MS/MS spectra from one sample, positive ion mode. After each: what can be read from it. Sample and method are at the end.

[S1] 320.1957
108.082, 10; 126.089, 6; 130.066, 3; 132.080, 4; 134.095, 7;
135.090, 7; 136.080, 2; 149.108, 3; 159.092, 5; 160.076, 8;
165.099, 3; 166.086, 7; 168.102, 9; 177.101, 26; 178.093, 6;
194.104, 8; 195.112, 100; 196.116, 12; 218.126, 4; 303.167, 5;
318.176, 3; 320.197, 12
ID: Ion C17H26N3O3+; neutral C17H25N3O3, RDBE 7; structure open. Retention 3.2 min.
Annotated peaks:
  m/z 108.082 C7H10N+
  m/z 132.080 C9H10N+ loss of C8H16N2O3
  m/z 134.095 C9H12N+ loss of C8H14N2O3
  m/z 159.092 C10H11N2+ loss of C7H15NO3
  m/z 160.076 C10H10NO+ loss of C7H16N2O2
  m/z 166.086 C9H12NO2+ loss of C8H14N2O
  m/z 168.102 C9H14NO2+ loss of C8H12N2O
  m/z 177.101 C10H13N2O+ loss of C7H13NO2
  m/z 195.112 C10H15N2O2+ loss of C7H11NO
  m/z 303.167 C17H23N2O3+ loss of NH3
  m/z 320.197 precursor

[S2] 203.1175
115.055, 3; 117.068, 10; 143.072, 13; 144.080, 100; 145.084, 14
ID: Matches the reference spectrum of N-Acetyltryptamine. Formula C12H14N2O, ion [M+H]+, structure CC(=O)NCCc1c[nH]c2ccccc12. Retention 3.4 min.
Annotated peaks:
  m/z 115.055 C9H7+ loss of C3H8N2O
  m/z 144.080 C10H10N+ (piece *CCc1c[nH]c2ccccc12)

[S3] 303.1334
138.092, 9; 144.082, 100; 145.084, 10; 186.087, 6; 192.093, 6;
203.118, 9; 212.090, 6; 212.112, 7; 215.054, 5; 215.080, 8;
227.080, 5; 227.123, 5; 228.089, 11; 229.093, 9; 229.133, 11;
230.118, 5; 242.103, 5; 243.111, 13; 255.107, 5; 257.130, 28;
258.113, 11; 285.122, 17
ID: Ion C16H19N2O4+, likely [M+H]+ of C16H18N2O4; structure open. Confidence 0.92. Retention 3.4 min.
Annotated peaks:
  m/z 138.092 C8H12NO+ loss of C8H7NO3
  m/z 144.082 C10H10N+ loss of C6H9NO4
  m/z 203.118 C12H15N2O+ loss of C4H4O3
  m/z 212.090 C10H14NO4+ loss of C6H5N
  m/z 215.080 C12H11N2O2+ loss of C4H8O2
  m/z 227.080 C13H11N2O2+ loss of C3H8O2
  m/z 229.133 C14H17N2O+ loss of C2H2O3
  m/z 230.118 C14H16NO2+ loss of C2H3NO2
  m/z 243.111 C14H15N2O2+ loss of C2H4O2
  m/z 257.130 C15H17N2O2+ loss of CH2O2
  m/z 258.113 C15H16NO3+ loss of CH3NO
  m/z 285.122 C16H17N2O3+ loss of H2O

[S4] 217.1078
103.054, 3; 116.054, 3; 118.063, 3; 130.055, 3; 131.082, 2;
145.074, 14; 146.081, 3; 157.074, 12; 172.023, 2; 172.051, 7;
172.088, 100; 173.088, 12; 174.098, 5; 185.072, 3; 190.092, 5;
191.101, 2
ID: Ion C11H13N4O+, likely [M+H]+ of C11H12N4O; structure open. Confidence 0.90. Retention 3.6 min.
Annotated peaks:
  m/z 145.074 C9H9N2+ loss of C2H4N2O
  m/z 172.051 C9H6N3O+ loss of C2H7N
  m/z 172.088 C10H10N3+ loss of CH3NO

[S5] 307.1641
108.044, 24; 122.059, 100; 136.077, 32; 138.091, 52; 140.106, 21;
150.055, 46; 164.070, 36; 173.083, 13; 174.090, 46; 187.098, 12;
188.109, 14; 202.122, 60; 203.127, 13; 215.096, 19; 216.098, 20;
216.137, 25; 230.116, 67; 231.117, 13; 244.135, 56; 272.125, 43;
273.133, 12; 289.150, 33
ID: The ion is C16H23N2O4+. Confidence 0.96. Retention 3.6 min.
Annotated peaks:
  m/z 108.044 C6H6NO+ loss of C10H17NO3
  m/z 122.059 C7H8NO+ loss of C9H15NO3
  m/z 136.077 C8H10NO+ loss of C8H13NO3
  m/z 138.091 C8H12NO+ loss of C8H11NO3
  m/z 140.106 C8H14NO+ loss of C8H9NO3
  m/z 150.055 C8H8NO2+ loss of C8H15NO2
  m/z 164.070 C9H10NO2+ loss of C7H13NO2
  m/z 174.090 C11H12NO+ loss of C5H11NO3
  m/z 187.098 C9H15O4+ loss of C7H8N2
  m/z 202.122 C13H16NO+ loss of C3H7NO3
  m/z 216.137 C14H18NO+ loss of C2H5NO3
  m/z 230.116 C14H16NO2+ loss of C2H7NO2
  m/z 244.135 C15H18NO2+ loss of CH5NO2

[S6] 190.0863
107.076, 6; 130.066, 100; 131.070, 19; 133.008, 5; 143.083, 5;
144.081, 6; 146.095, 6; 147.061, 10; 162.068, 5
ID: Ion C11H12NO2+, likely [M+H]+ of C11H11NO2; structure open. Confidence 0.99. Retention 3.8 min.
Annotated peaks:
  m/z 130.066 C9H8N+ loss of C2H4O2
  m/z 144.081 C10H10N+ loss of CH2O2
Structure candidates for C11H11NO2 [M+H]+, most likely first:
  0.30 Indole-3-propionic acid, O=C(O)CCc1c[nH]c2ccccc12
  0.03 methyl 1-methylindole-4-carboxylate, COC(=O)c1cccc2c1ccn2C
  0.67 something else

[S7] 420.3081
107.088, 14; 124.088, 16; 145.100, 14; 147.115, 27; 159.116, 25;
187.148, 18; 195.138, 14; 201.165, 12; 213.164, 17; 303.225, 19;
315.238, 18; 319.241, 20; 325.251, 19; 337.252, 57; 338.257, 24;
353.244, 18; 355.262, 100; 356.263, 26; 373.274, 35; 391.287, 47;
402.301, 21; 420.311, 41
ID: Tentative composition C25H42NO4+. Confidence 0.72. Retention 4.1 min.
Annotated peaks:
  m/z 145.100 C11H13+
  m/z 147.115 C11H15+
  m/z 159.116 C12H15+
  m/z 187.148 C14H19+
  m/z 195.138 C12H19O2+
  m/z 201.165 C15H21+
  m/z 213.164 C16H21+
  m/z 319.241 C24H31+ loss of CH11NO4
  m/z 325.251 C23H33O+ loss of C2H9NO3
  m/z 337.252 C24H33O+ loss of CH9NO3
  m/z 353.244 C24H33O2+ loss of CH9NO2
  m/z 355.262 C24H35O2+ loss of CH7NO2
  m/z 373.274 C24H37O3+ loss of CH5NO
  m/z 391.287 C24H39O4+ loss of CH3N
  m/z 402.301 C25H40NO3+ loss of H2O
  m/z 420.311 precursor

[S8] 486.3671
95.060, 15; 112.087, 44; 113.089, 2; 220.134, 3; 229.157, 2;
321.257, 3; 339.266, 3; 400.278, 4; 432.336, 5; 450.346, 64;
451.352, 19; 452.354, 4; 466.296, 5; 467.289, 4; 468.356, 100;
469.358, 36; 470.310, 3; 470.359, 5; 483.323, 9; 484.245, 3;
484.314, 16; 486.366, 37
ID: Ion C29H48N3O3+, likely [M+H]+ of C29H47N3O3; structure open. Confidence 0.95. Retention 4.2 min.
Annotated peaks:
  m/z 95.060 C5H7N2+
  m/z 112.087 C5H10N3+
  m/z 432.336 C29H42N3+ loss of 3 H2O
  m/z 450.346 C29H44N3O+ loss of 2 H2O
  m/z 468.356 C29H46N3O2+ loss of H2O
  m/z 486.366 precursor
Structure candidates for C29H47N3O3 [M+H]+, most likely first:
  0.10 CC(CCC(=O)NCCc1cnc[nH]1)C1CCC2C3CC(O)C4CC(O)CCC4(C)C3CCC12C (in silico)
  0.90 something else

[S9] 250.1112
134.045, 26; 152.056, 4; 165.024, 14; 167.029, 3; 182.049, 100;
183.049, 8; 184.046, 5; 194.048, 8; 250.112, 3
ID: Ion C11H16N5S+, likely [M+H]+ of C11H15N5S; structure open. Confidence 0.98. Retention 4.2 min.
Annotated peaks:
  m/z 134.045 C5H4N5+ loss of C6H12S
  m/z 165.024 C6H5N4S+ loss of C5H11N
  m/z 182.049 C6H8N5S+ loss of C5H8
  m/z 194.048 C7H8N5S+ loss of C4H8
  m/z 250.112 precursor
Structure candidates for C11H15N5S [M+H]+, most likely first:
  0.34 N-(3-methylbut-2-enyl)-2-methylsulfanyl-7H-purin-6-amine, CSc1nc(NCC=C(C)C)c2[nH]cnc2n1
  0.66 something else

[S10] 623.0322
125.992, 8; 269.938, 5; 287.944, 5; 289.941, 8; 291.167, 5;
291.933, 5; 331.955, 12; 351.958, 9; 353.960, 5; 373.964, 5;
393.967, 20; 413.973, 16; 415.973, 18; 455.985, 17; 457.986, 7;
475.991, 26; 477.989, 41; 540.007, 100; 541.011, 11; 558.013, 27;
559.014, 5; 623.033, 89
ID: No annotation. Retention 4.3 min.

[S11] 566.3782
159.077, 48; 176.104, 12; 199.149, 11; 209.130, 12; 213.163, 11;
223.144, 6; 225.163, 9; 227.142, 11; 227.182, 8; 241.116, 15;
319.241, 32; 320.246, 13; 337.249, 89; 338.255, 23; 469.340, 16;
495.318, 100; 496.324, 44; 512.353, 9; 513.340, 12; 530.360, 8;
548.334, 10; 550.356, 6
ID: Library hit: Citrulline-CA; C30H51N3O7; [M+H]+; C(=O)(CCC(C)C1CCC2C3C(O)CC4CC(O)CCC4(C)C3CC(O)C12C)NC(CCCNC(N)=O)C(=O)O. Retention 4.4 min.
Annotated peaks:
  m/z 159.077 C6H11N2O3+ (piece *C(CCCNC(N)=O)C(=O)O)
  m/z 199.149 C15H19+
  m/z 209.130 C16H17+
  m/z 213.163 C16H21+
  m/z 223.144 C12H19N2O2+
  m/z 225.163 C17H21+
  m/z 227.142 C16H19O+
  m/z 241.116 C11H17N2O4+
  m/z 469.340 C29H45N2O3+ loss of CH7NO4
  m/z 512.353 C28H50NO7+ loss of C2H2N2
  m/z 530.360 C30H48N3O5+ loss of 2 H2O

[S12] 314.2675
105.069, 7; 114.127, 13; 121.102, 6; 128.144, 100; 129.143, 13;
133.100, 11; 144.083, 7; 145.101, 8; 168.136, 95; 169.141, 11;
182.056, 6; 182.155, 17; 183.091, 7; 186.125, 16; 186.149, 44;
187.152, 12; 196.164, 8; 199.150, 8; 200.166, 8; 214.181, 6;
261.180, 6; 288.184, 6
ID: The ion is C18H36NO3+. Confidence 0.99. Retention 4.4 min.
Annotated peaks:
  m/z 105.069 C8H9+
  m/z 114.127 C7H16N+
  m/z 121.102 C9H13+ loss of C9H23NO3
  m/z 128.144 C8H18N+ loss of C10H18O3
  m/z 133.100 C10H13+ loss of C8H23NO3
  m/z 145.101 C11H13+ loss of C7H23NO3
  m/z 182.155 C11H20NO+ loss of C7H16O2
  m/z 186.149 C10H20NO2+ loss of C8H16O
  m/z 214.181 C12H24NO2+ loss of C6H12O

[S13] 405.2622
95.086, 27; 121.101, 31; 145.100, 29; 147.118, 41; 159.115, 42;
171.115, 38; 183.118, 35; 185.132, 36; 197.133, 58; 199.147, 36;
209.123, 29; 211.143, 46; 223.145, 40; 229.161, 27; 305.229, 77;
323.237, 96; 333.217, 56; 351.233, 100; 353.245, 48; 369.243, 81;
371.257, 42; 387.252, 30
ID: Level 3: C24H36O5 | [M+H]+ | 3a-7,12-diketo-cholanic-acid or isomer | CC(CCC(=O)O)C1CCC2C3C(=O)CC4CC(O)CCC4(C)C3CC(=O)C12C. Retention 4.5 min.
Annotated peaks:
  m/z 145.100 C11H13+
  m/z 147.118 C11H15+
  m/z 171.115 C13H15+
  m/z 183.118 C14H15+
  m/z 185.132 C14H17+
  m/z 197.133 C15H17+
  m/z 199.147 C15H19+
  m/z 305.229 C16H33O5+ loss of C8H4
  m/z 323.237 C23H31O+ loss of CH6O4
  m/z 351.233 C24H31O2+ loss of 3 H2O
  m/z 369.243 C24H33O3+ loss of 2 H2O
  m/z 387.252 C24H35O4+ loss of H2O

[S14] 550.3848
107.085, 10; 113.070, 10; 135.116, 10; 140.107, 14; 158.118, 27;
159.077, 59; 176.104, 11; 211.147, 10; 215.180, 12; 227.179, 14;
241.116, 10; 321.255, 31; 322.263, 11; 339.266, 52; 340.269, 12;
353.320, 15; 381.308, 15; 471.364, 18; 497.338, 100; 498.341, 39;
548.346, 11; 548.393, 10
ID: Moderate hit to Citrulline-DCA, CC(CCC(=O)NC(CCCNC(N)=O)C(=O)O)C1CCC2C3CCC4CC(O)CCC4(C)C3CC(O)C12C; C30H51N3O6 as [M+H]+. The formula is firmer than the structure. The isomer Citrulline-UDCA (CC(CCC(=O)NC(CCCNC(N)=O)C(=O)O)C1CCC2C3C(O)CC4CC(O)CCC4(C)C3CCC12C) fits about as well. Retention 4.8 min.
Annotated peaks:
  m/z 107.085 C8H11+
  m/z 113.070 C5H9N2O+
  m/z 135.116 C10H15+
  m/z 159.077 C6H11N2O3+
  m/z 211.147 C16H19+
  m/z 215.180 C16H23+
  m/z 227.179 C17H23+
  m/z 241.116 C11H17N2O4+
  m/z 321.255 C19H33N2O2+
  m/z 497.338 C30H45N2O4+ loss of 2 H2O + NH3

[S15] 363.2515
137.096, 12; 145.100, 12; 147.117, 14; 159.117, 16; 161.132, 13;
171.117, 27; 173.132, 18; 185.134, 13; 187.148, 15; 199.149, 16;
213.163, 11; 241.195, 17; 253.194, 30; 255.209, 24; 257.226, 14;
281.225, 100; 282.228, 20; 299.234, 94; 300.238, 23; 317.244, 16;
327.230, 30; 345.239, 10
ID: The ion is C22H35O4+. Confidence 0.99. Retention 4.9 min.
Annotated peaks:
  m/z 137.096 C9H13O+
  m/z 145.100 C11H13+
  m/z 147.117 C11H15+
  m/z 159.117 C12H15+
  m/z 161.132 C12H17+
  m/z 171.117 C13H15+ loss of C9H20O4
  m/z 173.132 C13H17+ loss of C9H18O4
  m/z 185.134 C14H17+ loss of C8H18O4
  m/z 187.148 C14H19+ loss of C8H16O4
  m/z 199.149 C15H19+ loss of C7H16O4
  m/z 213.163 C16H21+ loss of C6H14O4
  m/z 241.195 C18H25+ loss of C4H10O4
  m/z 253.194 C19H25+ loss of C3H10O4
  m/z 255.209 C19H27+ loss of C3H8O4
  m/z 257.226 C19H29+ loss of C3H6O4
  m/z 281.225 C21H29+ loss of CH6O4
  m/z 299.234 C21H31O+ loss of CH2O2 + H2O
  m/z 317.244 C21H33O2+ loss of CH2O2
  m/z 327.230 C22H31O2+ loss of 2 H2O
  m/z 345.239 C22H33O3+ loss of H2O

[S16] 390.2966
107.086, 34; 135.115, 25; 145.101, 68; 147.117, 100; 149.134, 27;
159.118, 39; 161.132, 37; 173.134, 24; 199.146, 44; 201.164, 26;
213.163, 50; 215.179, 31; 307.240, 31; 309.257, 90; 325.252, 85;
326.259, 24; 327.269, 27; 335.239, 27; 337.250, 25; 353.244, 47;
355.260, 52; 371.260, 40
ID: The ion is C24H40NO3+. Class: Steroids and steroid derivatives. Confidence 0.98. Retention 4.9 min.
Annotated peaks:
  m/z 107.086 C8H11+
  m/z 145.101 C11H13+
  m/z 147.117 C11H15+
  m/z 159.118 C12H15+
  m/z 161.132 C12H17+
  m/z 199.146 C15H19+ loss of C9H21NO3
  m/z 201.164 C15H21+ loss of C9H19NO3
  m/z 213.163 C16H21+ loss of C8H19NO3
  m/z 215.179 C16H23+ loss of C8H17NO3
  m/z 307.240 C23H31+ loss of CH9NO3
  m/z 309.257 C23H33+ loss of CH7NO3
  m/z 325.252 C23H33O+ loss of CH7NO2
  m/z 327.269 C23H35O+ loss of CH5NO2
  m/z 337.250 C24H33O+ loss of 2 H2O + NH3
  m/z 355.260 C24H35O2+ loss of H2O + NH3
Structure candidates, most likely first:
  0.07 CC(CCC(=O)O)C1CCC2C3=CCC4CCCCC4(C)C3CC(=O)C21C as [M+NH4]+ (in silico)
  0.03 CC(CCC(=O)O)C1CCC2C3CCC4CC(N)CCC4(C)C3CC(=O)C12C as [M+H]+ (in silico)
  0.90 something else

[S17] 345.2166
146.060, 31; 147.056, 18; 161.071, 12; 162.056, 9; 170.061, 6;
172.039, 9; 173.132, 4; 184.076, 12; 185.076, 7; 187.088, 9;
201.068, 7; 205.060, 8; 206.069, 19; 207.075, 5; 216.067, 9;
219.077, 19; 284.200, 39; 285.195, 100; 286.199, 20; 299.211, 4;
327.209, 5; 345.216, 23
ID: Ion C20H29N2O3+, likely [M+H]+ of C20H28N2O3; structure open. Confidence 0.85. Retention 5.0 min.
Annotated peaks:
  m/z 146.060 C9H8NO+ loss of C11H21NO2
  m/z 147.056 C8H7N2O+ loss of C12H22O2
  m/z 161.071 C9H9N2O+ loss of C11H20O2
  m/z 162.056 C9H8NO2+ loss of C11H21NO
  m/z 170.061 C11H8NO+ loss of C9H21NO2
  m/z 172.039 C10H6NO2+ loss of C10H23NO
  m/z 173.132 C13H17+ loss of C7H12N2O3
  m/z 184.076 C12H10NO+ loss of C8H19NO2
  m/z 187.088 C11H11N2O+ loss of C9H18O2
  m/z 205.060 C10H9N2O3+ loss of C10H20
  m/z 216.067 C12H10NO3+ loss of C8H19N
  m/z 219.077 C11H11N2O3+ loss of C9H18
  m/z 284.200 C19H26NO+ loss of CH3NO2
  m/z 285.195 C18H25N2O+ loss of C2H4O2
  m/z 299.211 C19H27N2O+ loss of CH2O2
  m/z 327.209 C20H27N2O2+ loss of H2O
  m/z 345.216 precursor

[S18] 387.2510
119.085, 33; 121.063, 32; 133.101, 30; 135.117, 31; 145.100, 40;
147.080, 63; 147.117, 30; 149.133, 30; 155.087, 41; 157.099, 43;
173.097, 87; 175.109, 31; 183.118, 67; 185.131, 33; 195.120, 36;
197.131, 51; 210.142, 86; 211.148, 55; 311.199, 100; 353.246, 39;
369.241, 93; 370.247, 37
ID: The ion is C24H35O4+. Confidence 0.92. Retention 5.1 min.
Annotated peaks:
  m/z 119.085 C9H11+
  m/z 121.063 C8H9O+
  m/z 133.101 C10H13+
  m/z 135.117 C10H15+
  m/z 145.100 C11H13+
  m/z 147.080 C10H11O+
  m/z 147.117 C11H15+
  m/z 149.133 C11H17+
  m/z 173.097 C12H13O+
  m/z 183.118 C14H15+
  m/z 185.131 C14H17+
  m/z 197.131 C15H17+ loss of C9H18O4
  m/z 211.148 C16H19+ loss of C8H16O4
  m/z 311.199 C21H27O2+ loss of C3H8O2
  m/z 369.241 C24H33O3+ loss of H2O

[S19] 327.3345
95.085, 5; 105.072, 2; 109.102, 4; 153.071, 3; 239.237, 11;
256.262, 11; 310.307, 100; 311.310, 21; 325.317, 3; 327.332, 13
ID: Ion C20H43N2O+, likely [M+H]+ of C20H42N2O; structure open. Confidence 0.92. Retention 5.6 min.
Annotated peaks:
  m/z 95.085 C7H11+
  m/z 239.237 C16H31O+ loss of C4H12N2
  m/z 256.262 C16H34NO+ loss of C4H9N
  m/z 310.307 C20H40NO+ loss of NH3
Structure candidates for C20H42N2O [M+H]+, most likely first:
  0.46 N-(2-aminoethyl)octadecanamide, CCCCCCCCCCCCCCCCCC(=O)NCCN
  0.03 CCCCCCCCCCCCCCCCC(=O)NCCCN (in silico)
  0.51 something else

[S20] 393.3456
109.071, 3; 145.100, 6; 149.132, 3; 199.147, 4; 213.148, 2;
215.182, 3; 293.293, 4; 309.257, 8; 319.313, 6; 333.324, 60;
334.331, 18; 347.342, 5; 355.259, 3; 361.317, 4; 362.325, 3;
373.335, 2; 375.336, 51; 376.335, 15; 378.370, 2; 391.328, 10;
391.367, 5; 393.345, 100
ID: Tentative composition C24H45N2O2+. Confidence 0.71. Retention 6.2 min.
Annotated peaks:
  m/z 145.100 C11H13+
  m/z 149.132 C11H17+
  m/z 199.147 C15H19+ loss of C9H26N2O2
  m/z 293.293 C19H37N2+ loss of C5H8O2
  m/z 319.313 C21H39N2+ loss of C3H6O2
  m/z 333.324 C22H41N2+ loss of C2H4O2
  m/z 347.342 C23H43N2+ loss of CH2O2
  m/z 361.317 C23H41N2O+ loss of CH4O
  m/z 375.336 C24H43N2O+ loss of H2O
  m/z 393.345 precursor

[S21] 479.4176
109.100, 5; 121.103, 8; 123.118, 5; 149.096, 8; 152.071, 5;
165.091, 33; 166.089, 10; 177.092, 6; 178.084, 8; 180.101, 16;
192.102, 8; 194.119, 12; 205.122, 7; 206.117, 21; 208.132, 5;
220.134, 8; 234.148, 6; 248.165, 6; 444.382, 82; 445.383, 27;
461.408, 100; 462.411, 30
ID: Tentative composition C29H55N2O3+. Confidence 0.54. Retention 6.4 min.
Annotated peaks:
  m/z 109.100 C8H13+
  m/z 123.118 C9H15+
  m/z 149.096 C10H13O+
  m/z 152.071 C8H10NO2+
  m/z 165.091 C10H13O2+
  m/z 177.092 C11H13O2+
  m/z 180.101 C10H14NO2+
  m/z 192.102 C11H14NO2+
  m/z 194.119 C11H16NO2+
  m/z 205.122 C13H17O2+
  m/z 206.117 C12H16NO2+
  m/z 208.132 C12H18NO2+
  m/z 220.134 C13H18NO2+
  m/z 234.148 C14H20NO2+
  m/z 248.165 C15H22NO2+
  m/z 444.382 C29H50NO2+ loss of H2O + NH3
  m/z 461.408 C29H53N2O2+ loss of H2O

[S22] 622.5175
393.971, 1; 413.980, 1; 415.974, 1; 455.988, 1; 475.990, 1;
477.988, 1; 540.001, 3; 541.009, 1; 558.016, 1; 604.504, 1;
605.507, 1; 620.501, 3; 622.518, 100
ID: No confident match or formula. Retention 7.2 min.

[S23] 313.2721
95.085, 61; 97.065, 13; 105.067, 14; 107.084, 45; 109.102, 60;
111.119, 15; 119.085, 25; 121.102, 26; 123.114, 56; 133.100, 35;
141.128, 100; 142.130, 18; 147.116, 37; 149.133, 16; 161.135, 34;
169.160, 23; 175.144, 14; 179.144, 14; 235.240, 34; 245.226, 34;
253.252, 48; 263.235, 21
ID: Ion C19H37O3+, likely [M+H]+ of C19H36O3; structure open. Class: Fatty Acyls. Confidence 0.92. Retention 7.5 min.
Annotated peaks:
  m/z 95.085 C7H11+
  m/z 97.065 C6H9O+
  m/z 109.102 C8H13+
  m/z 119.085 C9H11+ loss of C10H26O3
  m/z 121.102 C9H13+ loss of C10H24O3
  m/z 133.100 C10H13+ loss of C9H24O3
  m/z 141.128 C9H17O+ loss of C10H20O2
  m/z 147.116 C11H15+ loss of C8H22O3
  m/z 149.133 C11H17+ loss of C8H20O3
  m/z 235.240 C17H31+ loss of C2H6O3
  m/z 245.226 C18H29+ loss of CH8O3
  m/z 253.252 C17H33O+ loss of C2H4O2
  m/z 263.235 C18H31O+ loss of CH6O2

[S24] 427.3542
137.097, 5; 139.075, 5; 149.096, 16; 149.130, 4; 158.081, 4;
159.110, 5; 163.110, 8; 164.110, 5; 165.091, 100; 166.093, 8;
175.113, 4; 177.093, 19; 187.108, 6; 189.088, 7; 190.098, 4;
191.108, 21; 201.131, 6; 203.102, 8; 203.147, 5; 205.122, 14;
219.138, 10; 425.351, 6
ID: The ion is C29H47O2+. Class: Prenol lipids. Confidence 0.94. Retention 7.5 min.
Annotated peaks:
  m/z 137.097 C9H13O+
  m/z 139.075 C8H11O2+
  m/z 149.096 C10H13O+
  m/z 163.110 C11H15O+
  m/z 165.091 C10H13O2+
  m/z 191.108 C12H15O2+
  m/z 205.122 C13H17O2+
  m/z 219.138 C14H19O2+
Structure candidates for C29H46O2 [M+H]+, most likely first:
  0.48 CC(C)=CCCC(C)=CCCC(C)CCCC1(C)CCc2c(C)c(O)c(C)c(C)c2O1
  0.52 something else

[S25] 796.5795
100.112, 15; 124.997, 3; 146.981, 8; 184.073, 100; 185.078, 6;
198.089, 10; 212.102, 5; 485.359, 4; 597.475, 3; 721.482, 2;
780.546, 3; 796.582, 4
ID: Ion C45H83NO8P+, likely [M+H]+ of C45H82NO8P; structure open. Class: Glycerophospholipids. Confidence 0.94. Retention 7.6 min.
Annotated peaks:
  m/z 100.112 C6H14N+
  m/z 184.073 C5H15NO4P+
  m/z 212.102 C7H19NO4P+
  m/z 796.582 precursor

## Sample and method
Source given for the study: animalia
MS platform: maXis
Preparation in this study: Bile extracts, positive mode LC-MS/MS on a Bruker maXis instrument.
Material: bile
Method: positive mode LC-MS/MS, maXis
Study: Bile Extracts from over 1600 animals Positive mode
Tags: Bile Acids, Animals, Bile Salts
MassIVE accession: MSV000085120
